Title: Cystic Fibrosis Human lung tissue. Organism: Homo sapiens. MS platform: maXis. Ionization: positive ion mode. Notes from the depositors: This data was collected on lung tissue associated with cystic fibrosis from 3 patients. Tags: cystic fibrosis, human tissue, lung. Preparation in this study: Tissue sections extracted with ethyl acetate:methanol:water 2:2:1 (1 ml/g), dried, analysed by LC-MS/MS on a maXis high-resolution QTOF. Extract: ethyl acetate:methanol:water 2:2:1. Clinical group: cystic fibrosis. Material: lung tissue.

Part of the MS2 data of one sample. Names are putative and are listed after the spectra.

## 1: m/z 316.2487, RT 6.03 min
strong (>30%): 316.247 [C17H34NO4+ (precursor)]
medium (5-30%): 155.141 257.173 [C14H25O4+ loss of C3H9N]
weak (<5%): 173.152 258.169 [C13H24NO4+ loss of C4H10]
## 2: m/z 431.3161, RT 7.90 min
strong (>30%): 395.294 [C27H39O2+ loss of 2 H2O] 431.316 [C27H43O4+ (precursor)]
medium (5-30%): 109.100 121.068 157.101 [C12H13+] 159.115 163.112 [C11H15O+] 175.109 177.128 [C12H17O+] 197.142 367.303 [C26H39O+ loss of CH2O2 + H2O] 377.285 [C27H37O+ loss of 3 H2O] 413.304 [C27H41O3+ loss of H2O] 414.314 [C27H42O3+•]
## 3: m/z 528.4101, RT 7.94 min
strong (>30%): 511.382 [C26H55O9+ loss of NH3] 528.410 [C26H58NO9+ (precursor)]
medium (5-30%): 133.085 [C6H13O3+] 177.113 [C8H17O4+] 221.137 [C10H21O5+] 229.218 [C14H29O2+] 230.222 239.153 265.163 [C12H25O6+] 273.241 [C16H33O3+] 371.231 [C16H35O9+] 512.385 513.390
weak (<5%): 423.341
## 4: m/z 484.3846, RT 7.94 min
strong (>30%): 467.358 [C24H51O8+ loss of NH3] 468.362 484.384 [C24H54NO8+ (precursor)]
medium (5-30%): 133.087 [C6H13O3+] 177.112 [C8H17O4+] 221.140 [C10H21O5+] 229.215 [C14H29O2+] 265.165 [C12H25O6+] 273.243 283.178 313.277 327.199 328.207 469.364
## 5: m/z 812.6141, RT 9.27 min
strong (>30%): 184.072
medium (5-30%): 125.001 146.983 185.072 341.301 627.537 [C41H71O4+] 628.535 808.595 810.600 812.623 [C46H87NO8P+ (precursor)]
## 6: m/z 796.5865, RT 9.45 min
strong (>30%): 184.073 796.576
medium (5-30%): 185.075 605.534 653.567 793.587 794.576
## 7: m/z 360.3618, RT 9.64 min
strong (>30%): 360.362 [C25H46N+ (precursor)]
medium (5-30%): 91.055 [C7H7+] 92.058 119.085 [C9H11+] 226.949 268.298 [C18H38N+ loss of C7H8] 269.301 358.288
## 8: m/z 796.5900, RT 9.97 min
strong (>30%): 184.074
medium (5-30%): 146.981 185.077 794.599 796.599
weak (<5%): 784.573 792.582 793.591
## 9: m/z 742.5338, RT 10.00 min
strong (>30%): 184.073 742.538 [C39H78NNaO8P+ (precursor)]
medium (5-30%): 146.981 185.077 239.235 279.264 [C17H36NaO+] 280.271 537.482 683.455 738.530 739.542 740.558
weak (<5%): 559.465 684.443
## 10: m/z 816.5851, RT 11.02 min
strong (>30%): 184.073 816.585 [C46H84NNaO7P+ (precursor)]
medium (5-30%): 146.981 185.075 757.507 812.611 813.606 813.680 814.686
weak (<5%): 633.522 759.527 [C43H77NaO7P+ loss of C3H7N] 806.580 813.529
## 11: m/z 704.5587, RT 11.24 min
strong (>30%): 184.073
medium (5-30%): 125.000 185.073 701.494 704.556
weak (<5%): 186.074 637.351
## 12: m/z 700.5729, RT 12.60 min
strong (>30%): 184.074
medium (5-30%): 125.001 264.268 [C18H34N+] 282.280 [C18H36NO+] 339.288 [C21H39O3+] 520.508 [C34H66NO2+] 682.564
weak (<5%): 265.273 364.260 683.569

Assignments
1 (316.2487): Composition C17H34NO4+; not identified further. Likely class: Fatty Acyls.
2 (431.3161): Composition C27H43O4+; not identified further.
3 (528.4101): C26H58NO9+; most likely C26H54O9 as [M+NH4]+. No structure assigned. Likely class: Organooxygen compounds.
Possible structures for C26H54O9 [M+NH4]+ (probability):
- CCCCCCCCCCOCCOCCOCCOCCOCCOCCOCCOCCO 48%
- CC(C)CCCCCCCOCCOCCOCCOCCOCCOCCOCCOCCO 5%
- CCCCCC(CCC)COCCOCCOCCOCCOCCOCCOCCOCCO 4%
- other 43%
4 (484.3846): C24H54NO8+; most likely C24H50O8 as [M+NH4]+. No structure assigned. Likely class: Organooxygen compounds.
Possible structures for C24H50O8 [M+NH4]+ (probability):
- CCCCCCCCCCOCCOCCOCCOCCOCCOCCOCCO 49%
- CC(C)CCCCCCCOCCOCCOCCOCCOCCOCCOCCO 10%
- other 41%
5 (812.6141): C46H87NO8P+; most likely C46H86NO8P as [M+H]+. No structure assigned.
6 (796.5865): Composition C45H83NO8P+; not identified further.
7 (360.3618): [M]+ of C25H46N: Cetalkonium, CCCCCCCCCCCCCCCC[N+](C)(C)Cc1ccccc1, or an isomer much like it.
Possible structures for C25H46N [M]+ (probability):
- Cetalkonium, CCCCCCCCCCCCCCCC[N+](C)(C)Cc1ccccc1 93%
- other 7%
8 (796.5900): C45H83NO8P+; most likely C45H82NO8P as [M+H]+. No structure assigned. Likely class: Glycerophospholipids.
9 (742.5338): Composition C39H78NNaO8P+; not identified further. Another ion of the same compound would help confirm this.
10 (816.5851): Composition C46H84NNaO7P+; not identified further. Another ion of the same compound would help confirm this.
11 (704.5587): [M+H]+ of PC O-31:1, C39H78NO7P (rule-based lipid annotation). Sum composition; the individual chains are not resolved.
12 (700.5729): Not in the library, but it fragments like HexCer 36:1;O2 offset by -28.0313 = -C2H4. Ion C40H78NO8+, neutral C40H77NO8. Treat the relationship as a lead only.
